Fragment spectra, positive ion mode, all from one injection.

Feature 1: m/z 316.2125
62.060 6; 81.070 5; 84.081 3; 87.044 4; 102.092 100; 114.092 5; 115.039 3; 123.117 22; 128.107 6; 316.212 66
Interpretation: C16H30NO5+; most likely C16H29NO5 as [M+H]+. No structure assigned. Likely class: Fatty Acyls. Observed at 3.0 min.
Ranked candidates for C16H29NO5 [M+H]+: COC(=O)CCC(=O)OCCN1C(C)(C)CC(O)CC1(C)C (0.11); CC1(C)CC(OC(=O)CCCC(=O)O)CC(C)(C)N1CCO (in silico) (0.03); COC(=O)CCC(=O)OC1CC(C)(C)N(CCO)C(C)(C)C1 (in silico) (0.03); none of these (0.83)
Peaks: 62.060 C2H8NO+; 81.070 C6H9+; 102.092 C5H12NO+; 114.092 C6H12NO+; 123.117 C9H15+ (loss of C7H15NO5); 128.107 C7H14NO+ (loss of C9H16O4); 316.212 C16H30NO5+ precursor

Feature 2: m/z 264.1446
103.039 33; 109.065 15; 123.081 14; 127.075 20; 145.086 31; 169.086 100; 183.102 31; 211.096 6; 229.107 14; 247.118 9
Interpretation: Composition C11H22NO6+; not identified further. Observed at 3.0 min.
Peaks: 103.039 C4H7O3+ (loss of C7H15NO3); 109.065 C7H9O+ (loss of C4H13NO5); 123.081 C8H11O+ (loss of C3H11NO5); 127.075 C7H11O2+ (loss of C4H11NO4); 145.086 C7H13O3+ (loss of C4H9NO3); 169.086 C9H13O3+ (loss of C2H9NO3); 183.102 C10H15O3+ (loss of CH7NO3); 211.096 C11H15O4+ (loss of 2 H2O + NH3); 229.107 C11H17O5+ (loss of H2O + NH3); 247.118 C11H19O6+ (loss of NH3)

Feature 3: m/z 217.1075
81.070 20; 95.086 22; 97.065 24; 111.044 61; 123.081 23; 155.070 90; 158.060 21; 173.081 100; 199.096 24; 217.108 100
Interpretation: Best ion formula, uncertain: C10H17O5+. Observed at 3.0 min.
Peaks: 81.070 C6H9+ (loss of C4H8O5); 95.086 C7H11+ (loss of C3H6O5); 97.065 C6H9O+ (loss of C4H8O4); 111.044 C6H7O2+ (loss of C4H10O3); 123.081 C8H11O+ (loss of C2H6O4); 155.070 C8H11O3+ (loss of C2H6O2); 173.081 C8H13O4+ (loss of C2H4O); 199.096 C10H15O4+ (loss of H2O); 217.108 C10H17O5+ precursor

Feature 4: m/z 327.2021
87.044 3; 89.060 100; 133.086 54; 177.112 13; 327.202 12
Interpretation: Composition C14H31O8+; not identified further. Likely class: Organooxygen compounds. Observed at 3.0 min.
Peaks: 89.060 C4H9O2+; 133.086 C6H13O3+ (loss of C8H18O5); 177.112 C8H17O4+ (loss of C6H14O4); 327.202 C14H31O8+ precursor

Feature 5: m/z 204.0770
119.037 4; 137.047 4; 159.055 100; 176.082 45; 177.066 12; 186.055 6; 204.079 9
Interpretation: C10H10N3O2+; most likely C10H9N3O2 as [M+H]+. No structure assigned. Observed at 3.1 min.
Peaks: 159.055 C9H7N2O+ (loss of CH3NO); 176.082 C9H10N3O+ (loss of CO); 177.066 C9H9N2O2+ (loss of HCN); 204.079 C10H10N3O2+ precursor

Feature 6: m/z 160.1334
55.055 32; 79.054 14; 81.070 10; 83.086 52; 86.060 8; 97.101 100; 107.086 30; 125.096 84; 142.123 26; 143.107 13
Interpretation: Composition C8H18NO2+; not identified further. Observed at 3.1 min.
Peaks: 55.055 C4H7+ (loss of C4H11NO2); 79.054 C6H7+ (loss of C2H11NO2); 81.070 C6H9+ (loss of C2H9NO2); 83.086 C6H11+ (loss of C2H7NO2); 86.060 C4H8NO+ (loss of C4H10O); 97.101 C7H13+ (loss of CH5NO2); 107.086 C8H11+ (loss of 2 H2O + NH3); 125.096 C8H13O+ (loss of H2O + NH3); 142.123 C8H16NO+ (loss of H2O); 143.107 C8H15O2+ (loss of NH3)

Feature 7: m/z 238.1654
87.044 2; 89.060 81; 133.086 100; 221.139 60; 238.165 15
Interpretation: Composition C10H24NO5+; not identified further. Likely class: Organooxygen compounds. Observed at 3.1 min.
Peaks: 89.060 C4H9O2+ (loss of C6H15NO3); 133.086 C6H13O3+ (loss of C4H11NO2); 221.139 C10H21O5+ (loss of NH3); 238.165 C10H24NO5+ precursor

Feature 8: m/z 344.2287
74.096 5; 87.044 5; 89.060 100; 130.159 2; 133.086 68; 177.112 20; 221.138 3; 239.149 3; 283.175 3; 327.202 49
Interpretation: heptaethylene glycol, OCCOCCOCCOCCOCCOCCOCCO; C14H30O8, [M+NH4]+. No standard was run. Likely class: Organooxygen compounds. Observed at 3.1 min.
Ranked candidates for C14H30O8 [M+NH4]+: heptaethylene glycol, OCCOCCOCCOCCOCCOCCOCCO (0.96); none of these (0.04)
Peaks: 87.044 C4H7O2+; 89.060 C4H9O2+ (*CCOCCO); 133.086 C6H13O3+ (*CCOCCOCCO); 177.112 C8H17O4+ (*CCOCCOCCOCCO); 327.202 C14H31O8+ (loss of NH3)

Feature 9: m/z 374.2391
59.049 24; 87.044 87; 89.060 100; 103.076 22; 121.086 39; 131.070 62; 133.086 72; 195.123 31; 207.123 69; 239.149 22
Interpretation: C15H36NO9+; most likely C15H32O9 as [M+NH4]+. No structure assigned. Likely class: Organooxygen compounds. Observed at 3.1 min.
Ranked candidates for C15H32O9 [M+NH4]+: OCCOCCOCCOCCOCCOCCOCC(O)CO (0.16); none of these (0.84)
Peaks: 59.049 C3H7O+; 87.044 C4H7O2+; 89.060 C4H9O2+; 103.076 C5H11O2+; 121.086 C5H13O3+; 131.070 C6H11O3+; 133.086 C6H13O3+; 195.123 C8H19O5+ (loss of C7H17NO4); 239.149 C10H23O6+ (loss of C5H13NO3)

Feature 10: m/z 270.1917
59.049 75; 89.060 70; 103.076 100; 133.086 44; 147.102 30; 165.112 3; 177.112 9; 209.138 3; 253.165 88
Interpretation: 2,5,8,11,14-Pentaoxahexadecan-16-ol, COCCOCCOCCOCCOCCO; C11H24O6, [M+NH4]+. No standard was run. Likely class: Organooxygen compounds. Observed at 3.1 min.
Ranked candidates for C11H24O6 [M+NH4]+: 2,5,8,11,14-Pentaoxahexadecan-16-ol, COCCOCCOCCOCCOCCO (0.94); none of these (0.06)
Peaks: 59.049 C3H7O+; 89.060 C4H9O2+ (loss of C7H19NO4); 103.076 C5H11O2+ (*CCOCCOC); 133.086 C6H13O3+ (loss of C5H15NO3); 147.102 C7H15O3+ (*CCOCCOCCOC); 177.112 C8H17O4+ (loss of C3H11NO2); 253.165 C11H25O6+ (loss of NH3)

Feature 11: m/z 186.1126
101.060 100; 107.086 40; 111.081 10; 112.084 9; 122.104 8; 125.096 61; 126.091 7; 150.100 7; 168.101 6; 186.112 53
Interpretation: Composition C9H16NO3+; not identified further. Observed at 3.2 min.
Peaks: 101.060 C5H9O2+ (loss of C4H7NO); 107.086 C8H11+ (loss of CH5NO3); 111.081 C7H11O+ (loss of C2H5NO2); 125.096 C8H13O+ (loss of CH3NO2); 126.091 C7H12NO+ (loss of C2H4O2); 168.101 C9H14NO2+ (loss of H2O); 186.112 C9H16NO3+ precursor

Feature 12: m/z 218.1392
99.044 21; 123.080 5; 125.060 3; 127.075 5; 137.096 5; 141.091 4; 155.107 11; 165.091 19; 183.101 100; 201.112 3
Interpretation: C10H20NO4+; most likely C10H16O4 as [M+NH4]+. No structure assigned. Observed at 3.2 min.
Ranked candidates for C10H16O4 [M+NH4]+: 6,9-dioxo-decanoic acid, CC(=O)CCC(=O)CCCCC(=O)O (0.22); none of these (0.78)
Peaks: 99.044 C5H7O2+ (loss of C5H13NO2); 123.080 C8H11O+ (loss of C2H9NO3); 127.075 C7H11O2+ (loss of C3H9NO2); 137.096 C9H13O+ (loss of CH7NO3); 155.107 C9H15O2+ (loss of CH5NO2); 165.091 C10H13O2+ (loss of 2 H2O + NH3); 183.101 C10H15O3+ (loss of H2O + NH3)

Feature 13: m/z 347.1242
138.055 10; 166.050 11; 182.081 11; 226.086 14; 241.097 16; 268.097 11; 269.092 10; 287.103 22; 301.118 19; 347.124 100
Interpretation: Composition C17H19N2O6+; not identified further. Observed at 3.2 min.
Peaks: 138.055 C7H8NO2+; 166.050 C8H8NO3+ (loss of C9H11NO3); 182.081 C9H12NO3+ (loss of C8H7NO3); 226.086 C14H12NO2+ (loss of C3H7NO4); 241.097 C14H13N2O2+ (loss of C3H6O4); 268.097 C16H14NO3+ (loss of CH5NO3); 269.092 C15H13N2O3+ (loss of C2H6O3); 287.103 C15H15N2O4+ (loss of C2H4O2); 301.118 C16H17N2O4+ (loss of CH2O2); 347.124 C17H19N2O6+ precursor

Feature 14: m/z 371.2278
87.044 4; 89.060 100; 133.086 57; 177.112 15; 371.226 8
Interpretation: Composition C16H35O9+; not identified further. Likely class: Organooxygen compounds. Observed at 3.2 min.
Peaks: 89.060 C4H9O2+; 133.086 C6H13O3+; 177.112 C8H17O4+ (loss of C8H18O5); 371.226 C16H35O9+ precursor

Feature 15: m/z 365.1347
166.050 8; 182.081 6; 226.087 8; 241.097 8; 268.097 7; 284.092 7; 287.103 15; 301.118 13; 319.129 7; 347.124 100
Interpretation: C17H21N2O7+; most likely C17H20N2O7 as [M+H]+. No structure assigned. Observed at 3.2 min.
Peaks: 166.050 C8H8NO3+ (loss of C9H13NO4); 182.081 C9H12NO3+ (loss of C8H9NO4); 226.087 C14H12NO2+ (loss of C3H9NO5); 241.097 C14H13N2O2+ (loss of C3H8O5); 268.097 C16H14NO3+ (loss of CH7NO4); 284.092 C16H14NO4+ (loss of CH7NO3); 287.103 C15H15N2O4+ (loss of C2H6O3); 301.118 C16H17N2O4+ (loss of CH2O2 + H2O); 319.129 C16H19N2O5+ (loss of CH2O2); 347.124 C17H19N2O6+ (loss of H2O)

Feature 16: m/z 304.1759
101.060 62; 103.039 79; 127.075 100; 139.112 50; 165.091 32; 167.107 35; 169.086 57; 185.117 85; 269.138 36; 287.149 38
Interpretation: C14H26NO6+; most likely C14H22O6 as [M+NH4]+. No structure assigned. Observed at 3.2 min.
Peaks: 101.060 C5H9O2+; 103.039 C4H7O3+; 127.075 C7H11O2+ (loss of C7H15NO4); 139.112 C9H15O+ (loss of C5H11NO5); 165.091 C10H13O2+ (loss of C4H13NO4); 167.107 C10H15O2+ (loss of C4H11NO4); 169.086 C9H13O3+ (loss of C5H13NO3); 185.117 C10H17O3+ (loss of C4H9NO3); 269.138 C14H21O5+ (loss of H2O + NH3); 287.149 C14H23O6+ (loss of NH3)

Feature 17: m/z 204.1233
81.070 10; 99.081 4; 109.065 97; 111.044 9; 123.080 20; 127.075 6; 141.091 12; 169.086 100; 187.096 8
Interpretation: Composition C9H18NO4+; not identified further. Likely class: Lactones. Observed at 3.2 min.
Peaks: 81.070 C6H9+ (loss of C3H9NO4); 109.065 C7H9O+ (loss of C2H9NO3); 111.044 C6H7O2+ (loss of C3H11NO2); 123.080 C8H11O+ (loss of CH7NO3); 127.075 C7H11O2+ (loss of C2H7NO2); 141.091 C8H13O2+ (loss of CH5NO2); 169.086 C9H13O3+ (loss of H2O + NH3); 187.096 C9H15O4+ (loss of NH3)

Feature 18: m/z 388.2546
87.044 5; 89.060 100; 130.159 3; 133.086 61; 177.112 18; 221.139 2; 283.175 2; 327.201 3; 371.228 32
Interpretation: Octaethylene glycol, OCCOCCOCCOCCOCCOCCOCCOCCO; C16H34O9, [M+NH4]+. No standard was run. Likely class: Organooxygen compounds. Observed at 3.3 min.
Ranked candidates for C16H34O9 [M+NH4]+: Octaethylene glycol, OCCOCCOCCOCCOCCOCCOCCOCCO (0.91); none of these (0.09)
Peaks: 87.044 C4H7O2+; 89.060 C4H9O2+ (*CCOCCO); 133.086 C6H13O3+ (*CCOCCOCCO); 177.112 C8H17O4+ (*CCOCCOCCOCCO); 371.228 C16H35O9+ (loss of NH3)

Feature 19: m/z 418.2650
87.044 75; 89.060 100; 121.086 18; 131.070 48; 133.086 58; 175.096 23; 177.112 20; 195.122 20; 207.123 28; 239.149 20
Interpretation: C17H40NO10+; most likely C17H36O10 as [M+NH4]+. No structure assigned. Observed at 3.3 min.
Peaks: 87.044 C4H7O2+; 89.060 C4H9O2+; 121.086 C5H13O3+; 131.070 C6H11O3+; 133.086 C6H13O3+; 175.096 C8H15O4+; 177.112 C8H17O4+; 195.122 C8H19O5+; 207.123 C9H19O5+; 239.149 C10H23O6+ (loss of C7H17NO4)

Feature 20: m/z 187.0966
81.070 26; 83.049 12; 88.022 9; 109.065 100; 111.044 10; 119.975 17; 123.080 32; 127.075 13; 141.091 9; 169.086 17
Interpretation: C9H15O4+; most likely C9H14O4 as [M+H]+. No structure assigned. Observed at 3.3 min.
Peaks: 81.070 C6H9+ (loss of C3H6O4); 83.049 C5H7O+ (loss of C4H8O3); 109.065 C7H9O+ (loss of C2H6O3); 111.044 C6H7O2+ (loss of C3H8O2); 123.080 C8H11O+ (loss of CH2O2 + H2O); 127.075 C7H11O2+ (loss of C2H4O2); 141.091 C8H13O2+ (loss of CH2O2); 169.086 C9H13O3+ (loss of H2O)

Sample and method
Study organism: Cyanobacteria
Instrument: Q Exactive
Study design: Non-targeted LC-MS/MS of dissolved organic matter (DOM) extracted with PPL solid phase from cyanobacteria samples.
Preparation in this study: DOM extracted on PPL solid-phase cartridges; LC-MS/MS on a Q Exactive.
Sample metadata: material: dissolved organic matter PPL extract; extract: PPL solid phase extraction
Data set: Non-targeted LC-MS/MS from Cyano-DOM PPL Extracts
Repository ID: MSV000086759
